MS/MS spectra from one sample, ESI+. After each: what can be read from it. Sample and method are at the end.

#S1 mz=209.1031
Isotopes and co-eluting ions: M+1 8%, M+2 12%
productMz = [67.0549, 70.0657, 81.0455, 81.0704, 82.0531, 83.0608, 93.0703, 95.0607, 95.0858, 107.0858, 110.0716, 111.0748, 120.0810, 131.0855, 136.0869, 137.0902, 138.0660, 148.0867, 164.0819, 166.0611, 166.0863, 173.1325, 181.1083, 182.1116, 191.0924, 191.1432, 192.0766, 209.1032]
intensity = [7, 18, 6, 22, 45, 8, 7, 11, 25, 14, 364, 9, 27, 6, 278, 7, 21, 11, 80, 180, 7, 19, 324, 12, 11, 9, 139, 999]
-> Composition C9H13N4O2+; not identified further. Class: Carboxylic acids and derivatives. Confidence 1.00. Retention time: 2.7 min. Collision energy 35.
Peak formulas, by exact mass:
209.1032: precursor
192.0766: C9H10N3O2+
181.1083: C8H13N4O+
166.0611: C7H8N3O2+
164.0819: C8H10N3O+
138.0660: C6H8N3O+
136.0869: C7H10N3+
120.0810: C8H10N+
110.0716: C5H8N3+
95.0858: C7H11+
81.0704: C6H9+
70.0657: C4H8N+

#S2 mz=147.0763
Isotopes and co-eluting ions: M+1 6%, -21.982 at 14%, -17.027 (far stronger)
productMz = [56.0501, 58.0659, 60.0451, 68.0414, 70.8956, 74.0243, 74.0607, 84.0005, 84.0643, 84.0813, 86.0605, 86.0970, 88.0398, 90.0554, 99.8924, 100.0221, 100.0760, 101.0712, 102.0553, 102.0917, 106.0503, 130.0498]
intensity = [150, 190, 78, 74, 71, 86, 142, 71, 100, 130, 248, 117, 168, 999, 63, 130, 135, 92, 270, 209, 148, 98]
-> Composition C5H11N2O3+; not identified further. Class: Carboxylic acids and derivatives. Confidence 1.00. Retention time: 2.4 min. Collision energy 35.
Peak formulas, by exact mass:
130.0498: C5H8NO3+
106.0503: C3H8NO3+
102.0553: C4H8NO2+
101.0712: C4H9N2O+
90.0554: C3H8NO2+
88.0398: C3H6NO2+
86.0605: C4H8NO+
74.0607: C3H8NO+
74.0243: C2H4NO2+
60.0451: C2H6NO+
58.0659: C3H8N+
56.0501: C3H6N+

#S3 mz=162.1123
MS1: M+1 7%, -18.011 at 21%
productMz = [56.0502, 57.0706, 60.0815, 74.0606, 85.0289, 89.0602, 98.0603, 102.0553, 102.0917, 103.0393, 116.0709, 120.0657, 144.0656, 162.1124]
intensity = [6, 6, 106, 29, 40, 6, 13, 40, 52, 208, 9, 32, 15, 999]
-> Composition C7H16NO3+; not identified further. Confidence 1.00. Retention time: 2.8 min. Collision energy 35.
Peak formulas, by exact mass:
162.1124: precursor
120.0657: C4H10NO3+
116.0709: C5H10NO2+
103.0393: C4H7O3+
102.0917: C5H12NO+
102.0553: C4H8NO2+
98.0603: C5H8NO+
85.0289: C4H5O2+
74.0606: C3H8NO+
60.0815: C3H10N+

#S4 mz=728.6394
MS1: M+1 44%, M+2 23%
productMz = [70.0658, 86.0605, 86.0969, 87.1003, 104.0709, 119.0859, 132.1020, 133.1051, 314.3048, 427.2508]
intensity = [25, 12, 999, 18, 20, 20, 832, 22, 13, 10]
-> Level 4: C43H86NO7+. Retention time: 2.7 min. Collision energy 35.
Peak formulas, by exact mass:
132.1020: C6H14NO2+
86.0969: C5H12N+

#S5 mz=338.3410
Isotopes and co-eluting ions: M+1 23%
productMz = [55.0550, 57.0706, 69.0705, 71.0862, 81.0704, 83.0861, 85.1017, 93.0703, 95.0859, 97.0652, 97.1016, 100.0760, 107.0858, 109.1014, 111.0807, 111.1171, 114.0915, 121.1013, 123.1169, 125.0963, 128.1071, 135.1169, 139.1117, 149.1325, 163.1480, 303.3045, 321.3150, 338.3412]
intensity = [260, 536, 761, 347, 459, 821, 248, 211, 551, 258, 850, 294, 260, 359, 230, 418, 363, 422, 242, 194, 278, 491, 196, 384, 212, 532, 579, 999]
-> Lipid FA 22:1 amide (C22H43NO, [M+H]+), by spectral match. Class: fatty acid amide. Retention time: 2.9 min. Collision energy 35.
Peak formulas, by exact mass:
338.3412: precursor
321.3150: C22H41O+
303.3045: C22H39+
163.1480: C12H19+
149.1325: C11H17+
139.1117: C9H15O+
135.1169: C10H15+
128.1071: C7H14NO+
125.0963: C8H13O+
123.1169: C9H15+
121.1013: C9H13+
114.0915: C6H12NO+
111.1171: C8H15+
111.0807: C7H11O+
109.1014: C8H13+
107.0858: C8H11+
100.0760: C5H10NO+
97.1016: C7H13+
97.0652: C6H9O+
95.0859: C7H11+
93.0703: C7H9+
85.1017: C6H13+
83.0861: C6H11+
81.0704: C6H9+
71.0862: C5H11+
69.0705: C5H9+
57.0706: C4H9+
55.0550: C4H7+

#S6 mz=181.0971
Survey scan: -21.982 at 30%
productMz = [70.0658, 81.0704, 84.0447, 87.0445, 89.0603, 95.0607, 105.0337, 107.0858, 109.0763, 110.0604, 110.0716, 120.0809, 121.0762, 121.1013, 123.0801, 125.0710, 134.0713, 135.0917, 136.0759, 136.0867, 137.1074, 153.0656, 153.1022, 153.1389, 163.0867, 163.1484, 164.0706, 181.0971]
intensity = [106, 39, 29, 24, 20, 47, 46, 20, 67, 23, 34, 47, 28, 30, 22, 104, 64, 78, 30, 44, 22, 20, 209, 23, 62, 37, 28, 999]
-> Composition C9H13N2O2+; not identified further. Class: Carboxylic acids and derivatives. Confidence 0.99. Retention time: 2.4 min. Collision energy 35.
Peak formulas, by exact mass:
181.0971: precursor
164.0706: C9H10NO2+
163.0867: C9H11N2O+
153.1022: C8H13N2O+
153.0656: C7H9N2O2+
137.1074: C8H13N2+
136.0759: C8H10NO+
135.0917: C8H11N2+
125.0710: C6H9N2O+
123.0801: C8H11O+
121.0762: C7H9N2+
120.0809: C8H10N+
110.0604: C6H8NO+
109.0763: C6H9N2+
107.0858: C8H11+
105.0337: C7H5O+
95.0607: C5H7N2+
87.0445: C4H7O2+
84.0447: C4H6NO+
81.0704: C6H9+
70.0658: C4H8N+

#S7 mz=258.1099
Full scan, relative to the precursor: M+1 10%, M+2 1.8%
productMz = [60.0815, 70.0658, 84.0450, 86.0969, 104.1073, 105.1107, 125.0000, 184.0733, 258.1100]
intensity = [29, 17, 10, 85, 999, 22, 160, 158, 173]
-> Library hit: Glycero-3-phosphocholine; C8H20NO6P; [M+H]+; C[N+](C)(C)CCOP(=O)([O-])OCC(O)CO. Class: Glycerophospholipids. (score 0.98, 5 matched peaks). Retention time: 2.7 min. Collision energy 35.
Peak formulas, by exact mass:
258.1100: precursor
184.0733: C5H15NO4P+
125.0000: C2H6O4P+
104.1073: C5H14NO+
86.0969: C5H12N+
60.0815: C3H10N+

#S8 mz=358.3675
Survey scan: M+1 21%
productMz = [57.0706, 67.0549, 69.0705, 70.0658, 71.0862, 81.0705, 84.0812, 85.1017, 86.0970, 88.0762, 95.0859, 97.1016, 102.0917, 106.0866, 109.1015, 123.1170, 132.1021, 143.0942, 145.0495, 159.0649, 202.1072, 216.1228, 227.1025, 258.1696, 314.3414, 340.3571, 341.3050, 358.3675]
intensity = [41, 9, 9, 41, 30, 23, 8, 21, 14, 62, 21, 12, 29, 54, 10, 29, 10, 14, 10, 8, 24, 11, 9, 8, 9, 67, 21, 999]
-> Composition C22H48NO2+; not identified further. Confidence 1.00. Retention time: 2.6 min. Collision energy 35.
Peak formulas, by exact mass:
358.3675: precursor
340.3571: C22H46NO+
314.3414: C20H44NO+
123.1170: C9H15+
109.1015: C8H13+
97.1016: C7H13+
95.0859: C7H11+
85.1017: C6H13+
81.0705: C6H9+
71.0862: C5H11+
69.0705: C5H9+
67.0549: C5H7+
57.0706: C4H9+

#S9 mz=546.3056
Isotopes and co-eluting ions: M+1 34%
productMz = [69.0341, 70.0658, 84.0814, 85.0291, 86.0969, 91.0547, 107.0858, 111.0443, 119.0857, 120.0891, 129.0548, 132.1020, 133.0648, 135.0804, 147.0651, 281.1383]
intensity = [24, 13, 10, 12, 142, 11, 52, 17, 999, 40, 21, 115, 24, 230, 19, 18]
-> Formula only (level 4): ion C30H44NO8+; adduct uncertain. Retention time: 2.7 min. Collision energy 35.
Peak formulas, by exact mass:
135.0804: C9H11O+
119.0857: C9H11+
107.0858: C8H11+

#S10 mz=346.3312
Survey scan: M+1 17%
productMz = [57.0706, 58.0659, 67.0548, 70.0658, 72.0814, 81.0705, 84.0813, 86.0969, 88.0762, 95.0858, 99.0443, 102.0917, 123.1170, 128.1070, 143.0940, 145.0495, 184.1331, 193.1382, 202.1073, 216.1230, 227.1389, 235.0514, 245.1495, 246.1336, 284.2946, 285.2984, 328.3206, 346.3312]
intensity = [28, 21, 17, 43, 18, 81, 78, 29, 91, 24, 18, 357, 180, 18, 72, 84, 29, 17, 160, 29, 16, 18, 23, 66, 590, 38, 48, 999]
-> Composition C20H44NO3+; not identified further. Confidence 0.99. Retention time: 2.7 min. Collision energy 35.
Possible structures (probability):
0.25 2-[2-(2-hydroxyethoxy)ethyl-tetradecylamino]ethanol, CCCCCCCCCCCCCCN(CCO)CCOCCO as [M+H]+
0.03 Glycol stearate, CCCCCCCCCCCCCCCCCC(=O)OCCO as [M+NH4]+
0.72 none of these
Peak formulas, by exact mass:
346.3312: precursor
328.3206: C20H42NO2+
284.2946: C18H38NO+
123.1170: C9H15+
102.0917: C5H12NO+
95.0858: C7H11+
88.0762: C4H10NO+
86.0969: C5H12N+
84.0813: C5H10N+
81.0705: C6H9+
70.0658: C4H8N+
57.0706: C4H9+

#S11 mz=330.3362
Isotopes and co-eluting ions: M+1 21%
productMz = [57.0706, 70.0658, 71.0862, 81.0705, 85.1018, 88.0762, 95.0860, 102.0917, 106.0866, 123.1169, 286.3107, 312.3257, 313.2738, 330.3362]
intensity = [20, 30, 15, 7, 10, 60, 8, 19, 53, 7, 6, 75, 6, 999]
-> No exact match. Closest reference: Lauryldiethanolamine, CCCCCCCCCCCCN(CCO)CCO ([M+H]+ 274.2741), shifted by +56.0626 (+C4H8). That gives C20H43NO2 ([M+H]+). Likely change: C4H8 more (longer chain). The scaffold is a hypothesis. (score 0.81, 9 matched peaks). Retention time: 2.5 min. Collision energy 35.
Peak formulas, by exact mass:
330.3362: precursor
312.3257: C20H42NO+
286.3107: C18H40NO+
106.0866: C4H12NO2+
102.0917: C5H12NO+
88.0762: C4H10NO+
85.1018: C6H13+
71.0862: C5H11+
70.0658: C4H8N+
57.0706: C4H9+

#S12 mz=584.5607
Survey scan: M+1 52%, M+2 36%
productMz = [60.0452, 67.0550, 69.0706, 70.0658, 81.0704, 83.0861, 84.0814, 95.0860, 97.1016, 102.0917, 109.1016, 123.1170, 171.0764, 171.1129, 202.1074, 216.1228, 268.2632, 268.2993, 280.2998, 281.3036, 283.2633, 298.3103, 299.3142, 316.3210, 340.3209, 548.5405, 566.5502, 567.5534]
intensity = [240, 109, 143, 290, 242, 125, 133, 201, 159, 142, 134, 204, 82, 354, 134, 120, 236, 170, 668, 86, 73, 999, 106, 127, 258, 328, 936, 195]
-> Likely formula C36H73NO4 ([M+H]+, ion C36H74NO4+). Class: Sphingolipids. Confidence 0.96. Retention time: 2.5 min. Collision energy 35.
Peak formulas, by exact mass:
566.5502: C36H72NO3+
548.5405: C36H70NO2+
340.3209: C21H42NO2+
316.3210: C19H42NO2+
298.3103: C19H40NO+
283.2633: C18H35O2+
280.2998: C19H38N+
268.2632: C17H34NO+
123.1170: C9H15+
109.1016: C8H13+
102.0917: C5H12NO+
97.1016: C7H13+
95.0860: C7H11+
84.0814: C5H10N+
83.0861: C6H11+
81.0704: C6H9+
70.0658: C4H8N+
69.0706: C5H9+
67.0550: C5H7+
60.0452: C2H6NO+

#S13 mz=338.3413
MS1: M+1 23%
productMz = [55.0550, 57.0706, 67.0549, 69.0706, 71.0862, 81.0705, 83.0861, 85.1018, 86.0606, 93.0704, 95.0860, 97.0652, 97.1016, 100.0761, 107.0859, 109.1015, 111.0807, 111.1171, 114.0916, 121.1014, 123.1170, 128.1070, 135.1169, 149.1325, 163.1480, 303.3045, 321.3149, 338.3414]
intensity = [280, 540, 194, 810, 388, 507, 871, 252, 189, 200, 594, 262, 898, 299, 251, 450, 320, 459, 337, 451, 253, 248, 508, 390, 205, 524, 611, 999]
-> Composition C22H44NO+; not identified further. Class: Fatty Acyls. Confidence 1.00. Retention time: 2.4 min. Collision energy 35.
Peak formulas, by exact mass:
338.3414: precursor
321.3149: C22H41O+
303.3045: C22H39+
163.1480: C12H19+
149.1325: C11H17+
135.1169: C10H15+
128.1070: C7H14NO+
123.1170: C9H15+
121.1014: C9H13+
114.0916: C6H12NO+
111.1171: C8H15+
111.0807: C7H11O+
109.1015: C8H13+
107.0859: C8H11+
100.0761: C5H10NO+
97.1016: C7H13+
97.0652: C6H9O+
95.0860: C7H11+
93.0704: C7H9+
86.0606: C4H8NO+
85.1018: C6H13+
83.0861: C6H11+
81.0705: C6H9+
71.0862: C5H11+
69.0706: C5H9+
67.0549: C5H7+
57.0706: C4H9+
55.0550: C4H7+

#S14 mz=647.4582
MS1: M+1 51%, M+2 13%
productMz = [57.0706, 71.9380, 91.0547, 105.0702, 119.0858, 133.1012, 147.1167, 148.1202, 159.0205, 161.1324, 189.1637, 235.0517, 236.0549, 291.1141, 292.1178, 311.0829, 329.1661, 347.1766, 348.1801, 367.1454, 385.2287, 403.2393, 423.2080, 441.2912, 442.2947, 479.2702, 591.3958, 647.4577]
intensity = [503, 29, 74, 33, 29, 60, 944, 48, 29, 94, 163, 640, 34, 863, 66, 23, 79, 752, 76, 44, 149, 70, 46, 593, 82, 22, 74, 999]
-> Likely formula C42H63O3P ([M+H]+, ion C42H64O3P+). Class: Benzene and substituted derivatives. Confidence 0.95. Retention time: 2.4 min. Collision energy 35.
Possible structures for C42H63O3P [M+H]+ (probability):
0.30 Irgafos 168, CC(C)(C)c1ccc(OP(Oc2ccc(C(C)(C)C)cc2C(C)(C)C)Oc2ccc(C(C)(C)C)cc2C(C)(C)C)c(C(C)(C)C)c1
0.07 tris(3,5-ditert-butylphenyl) phosphite, CC(C)(C)c1cc(OP(Oc2cc(C(C)(C)C)cc(C(C)(C)C)c2)Oc2cc(C(C)(C)C)cc(C(C)(C)C)c2)cc(C(C)(C)C)c1
0.63 none of these
Peak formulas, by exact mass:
647.4577: precursor
591.3958: C38H56O3P+
423.2080: C26H32O3P+
403.2393: C24H36O3P+
367.1454: C22H24O3P+
347.1766: C20H28O3P+
291.1141: C16H20O3P+
235.0517: C12H12O3P+
189.1637: C14H21+
161.1324: C12H17+
147.1167: C11H15+
133.1012: C10H13+
91.0547: C7H7+
57.0706: C4H9+

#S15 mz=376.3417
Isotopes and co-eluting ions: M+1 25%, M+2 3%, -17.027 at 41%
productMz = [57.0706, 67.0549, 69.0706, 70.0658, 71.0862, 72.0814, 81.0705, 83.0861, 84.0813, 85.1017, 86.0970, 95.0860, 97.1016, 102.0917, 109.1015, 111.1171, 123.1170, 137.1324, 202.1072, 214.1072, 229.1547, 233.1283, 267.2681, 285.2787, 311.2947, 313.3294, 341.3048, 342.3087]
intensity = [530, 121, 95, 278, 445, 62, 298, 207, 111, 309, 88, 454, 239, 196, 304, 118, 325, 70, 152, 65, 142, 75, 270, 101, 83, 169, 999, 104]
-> Composition C21H46NO4+; not identified further. Class: Glycerolipids. Confidence 1.00. Retention time: 2.4 min. Collision energy 35.
Peak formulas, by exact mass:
341.3048: C21H41O3+
311.2947: C20H39O2+
285.2787: C18H37O2+
267.2681: C18H35O+
137.1324: C10H17+
123.1170: C9H15+
111.1171: C8H15+
109.1015: C8H13+
97.1016: C7H13+
95.0860: C7H11+
85.1017: C6H13+
83.0861: C6H11+
81.0705: C6H9+
71.0862: C5H11+
69.0706: C5H9+
67.0549: C5H7+
57.0706: C4H9+

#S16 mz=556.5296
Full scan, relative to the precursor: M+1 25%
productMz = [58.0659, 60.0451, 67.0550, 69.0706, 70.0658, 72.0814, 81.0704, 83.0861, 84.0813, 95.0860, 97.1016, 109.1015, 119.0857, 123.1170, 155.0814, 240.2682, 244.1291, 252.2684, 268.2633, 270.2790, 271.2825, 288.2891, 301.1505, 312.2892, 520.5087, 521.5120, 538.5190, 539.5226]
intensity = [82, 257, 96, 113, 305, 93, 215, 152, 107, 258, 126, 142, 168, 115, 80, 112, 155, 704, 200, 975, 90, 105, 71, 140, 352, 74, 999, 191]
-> Likely formula C34H69NO4 ([M+H]+, ion C34H70NO4+). Class: Sphingolipids. Confidence 0.96. Retention time: 2.3 min. Collision energy 35.
Peak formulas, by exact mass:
538.5190: C34H68NO3+
520.5087: C34H66NO2+
270.2790: C17H36NO+
268.2633: C17H34NO+
252.2684: C17H34N+
123.1170: C9H15+
119.0857: C9H11+
109.1015: C8H13+
97.1016: C7H13+
95.0860: C7H11+
84.0813: C5H10N+
83.0861: C6H11+
81.0704: C6H9+
72.0814: C4H10N+
70.0658: C4H8N+
69.0706: C5H9+
67.0550: C5H7+
60.0451: C2H6NO+
58.0659: C3H8N+

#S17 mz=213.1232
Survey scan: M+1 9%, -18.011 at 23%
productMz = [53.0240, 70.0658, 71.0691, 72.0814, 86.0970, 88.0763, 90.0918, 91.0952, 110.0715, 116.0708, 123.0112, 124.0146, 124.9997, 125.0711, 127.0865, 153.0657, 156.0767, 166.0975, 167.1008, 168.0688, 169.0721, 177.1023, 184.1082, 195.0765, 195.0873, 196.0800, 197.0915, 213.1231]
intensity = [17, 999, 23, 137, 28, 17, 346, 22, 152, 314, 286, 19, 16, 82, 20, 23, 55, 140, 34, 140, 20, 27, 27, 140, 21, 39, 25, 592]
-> Likely formula C10H16N2O3 ([M+H]+, ion C10H17N2O3+). Class: Carboxylic acids and derivatives. Confidence 0.96. Retention time: 2.6 min. Collision energy 35.
Possible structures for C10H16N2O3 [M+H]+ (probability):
0.44 Pro-Pro, O=C(O)C1CCCN1C(=O)C1CCCN1
0.56 none of these
Peak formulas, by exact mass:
213.1231: precursor
125.0711: C6H9N2O+
116.0708: C5H10NO2+
90.0918: C4H12NO+
72.0814: C4H10N+
70.0658: C4H8N+

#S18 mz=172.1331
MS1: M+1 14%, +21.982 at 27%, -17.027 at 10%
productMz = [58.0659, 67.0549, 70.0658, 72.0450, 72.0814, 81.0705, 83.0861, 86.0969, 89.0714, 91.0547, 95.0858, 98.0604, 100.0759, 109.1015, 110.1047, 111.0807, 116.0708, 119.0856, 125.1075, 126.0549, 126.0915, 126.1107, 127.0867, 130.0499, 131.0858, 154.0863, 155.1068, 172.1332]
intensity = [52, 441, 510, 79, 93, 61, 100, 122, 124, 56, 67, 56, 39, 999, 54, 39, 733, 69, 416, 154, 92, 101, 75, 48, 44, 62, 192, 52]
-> Composition C9H18NO2+; not identified further. Confidence 0.99. Retention time: 2.6 min. Collision energy 35.
Peak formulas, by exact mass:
172.1332: precursor
155.1068: C9H15O2+
126.0915: C7H12NO+
119.0856: C9H11+
116.0708: C5H10NO2+
109.1015: C8H13+
98.0604: C5H8NO+
95.0858: C7H11+
91.0547: C7H7+
86.0969: C5H12N+
83.0861: C6H11+
81.0705: C6H9+
72.0814: C4H10N+
72.0450: C3H6NO+
70.0658: C4H8N+
67.0549: C5H7+
58.0659: C3H8N+

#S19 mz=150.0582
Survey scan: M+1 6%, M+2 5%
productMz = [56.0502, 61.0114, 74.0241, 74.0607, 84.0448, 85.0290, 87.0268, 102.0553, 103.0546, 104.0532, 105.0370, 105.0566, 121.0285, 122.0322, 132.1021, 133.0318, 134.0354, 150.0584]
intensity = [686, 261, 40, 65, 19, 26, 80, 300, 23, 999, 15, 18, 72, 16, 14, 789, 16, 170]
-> Putatively Methionine (C5H11NO2S, [M+H]+): CSCCC(N)C(=O)O. Class: Organic acids and derivatives > Carboxylic acids and derivatives. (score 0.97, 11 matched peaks). Retention time: 2.7 min. Collision energy 35.
Peak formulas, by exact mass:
150.0584: precursor
133.0318: C5H9O2S+
105.0370: C4H9OS+
104.0532: C4H10NS+
102.0553: C4H8NO2+
87.0268: C4H7S+
85.0290: C4H5O2+
84.0448: C4H6NO+
74.0607: C3H8NO+
74.0241: C2H4NO2+
61.0114: C2H5S+
56.0502: C3H6N+

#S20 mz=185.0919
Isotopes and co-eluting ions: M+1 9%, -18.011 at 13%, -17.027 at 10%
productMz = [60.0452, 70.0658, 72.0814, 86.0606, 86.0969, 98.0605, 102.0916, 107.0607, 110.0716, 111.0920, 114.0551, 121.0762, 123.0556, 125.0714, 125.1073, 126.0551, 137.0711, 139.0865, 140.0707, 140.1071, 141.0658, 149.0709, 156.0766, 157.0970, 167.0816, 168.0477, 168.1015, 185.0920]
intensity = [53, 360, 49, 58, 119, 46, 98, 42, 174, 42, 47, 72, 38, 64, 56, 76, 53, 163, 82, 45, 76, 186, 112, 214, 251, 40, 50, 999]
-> Composition C8H13N2O3+; not identified further. Confidence 0.99. Retention time: 2.6 min. Collision energy 35.
Peak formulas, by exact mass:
185.0920: precursor
167.0816: C8H11N2O2+
157.0970: C7H13N2O2+
149.0709: C8H9N2O+
141.0658: C6H9N2O2+
140.0707: C7H10NO2+
139.0865: C7H11N2O+
137.0711: C7H9N2O+
126.0551: C6H8NO2+
125.0714: C6H9N2O+
123.0556: C6H7N2O+
121.0762: C7H9N2+
114.0551: C5H8NO2+
111.0920: C6H11N2+
107.0607: C6H7N2+
102.0916: C5H12NO+
98.0605: C5H8NO+
86.0969: C5H12N+
86.0606: C4H8NO+
72.0814: C4H10N+
70.0658: C4H8N+
60.0452: C2H6NO+

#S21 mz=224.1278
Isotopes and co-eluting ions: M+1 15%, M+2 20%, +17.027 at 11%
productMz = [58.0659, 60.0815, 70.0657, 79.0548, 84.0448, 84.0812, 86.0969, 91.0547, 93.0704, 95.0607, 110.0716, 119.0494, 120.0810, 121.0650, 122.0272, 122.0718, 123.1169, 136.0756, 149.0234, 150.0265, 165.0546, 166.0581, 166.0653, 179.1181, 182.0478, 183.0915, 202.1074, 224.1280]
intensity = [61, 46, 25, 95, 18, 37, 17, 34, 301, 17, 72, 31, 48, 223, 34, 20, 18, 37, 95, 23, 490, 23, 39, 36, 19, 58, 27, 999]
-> Composition C12H18NO3+; not identified further. Confidence 0.99. Retention time: 2.5 min. Collision energy 35.
Peak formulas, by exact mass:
224.1280: precursor
165.0546: C9H9O3+
136.0756: C8H10NO+
121.0650: C8H9O+
120.0810: C8H10N+
119.0494: C8H7O+
93.0704: C7H9+
91.0547: C7H7+
84.0812: C5H10N+
79.0548: C6H7+
70.0657: C4H8N+
60.0815: C3H10N+
58.0659: C3H8N+

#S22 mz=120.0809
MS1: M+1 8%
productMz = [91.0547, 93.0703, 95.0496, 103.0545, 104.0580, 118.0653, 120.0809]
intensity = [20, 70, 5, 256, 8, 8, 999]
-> Composition C8H10N+; not identified further. May be an in-source fragment. Confidence 1.00. Retention time: 2.5 min. Collision energy 35.
Peak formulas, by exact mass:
120.0809: precursor
103.0545: C8H7+
93.0703: C7H9+
91.0547: C7H7+

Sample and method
Organism: Bacteroides fragilis
Acquired on: Thermo Q-Exactive HF
Sample: material: microbial cells; strain: ATCC 25285; treatment: 13C-labelled inulin tracer; time: 24 h; method: HILIC-HRMS; sample source: Bacteroides fragilis cells
Dataset: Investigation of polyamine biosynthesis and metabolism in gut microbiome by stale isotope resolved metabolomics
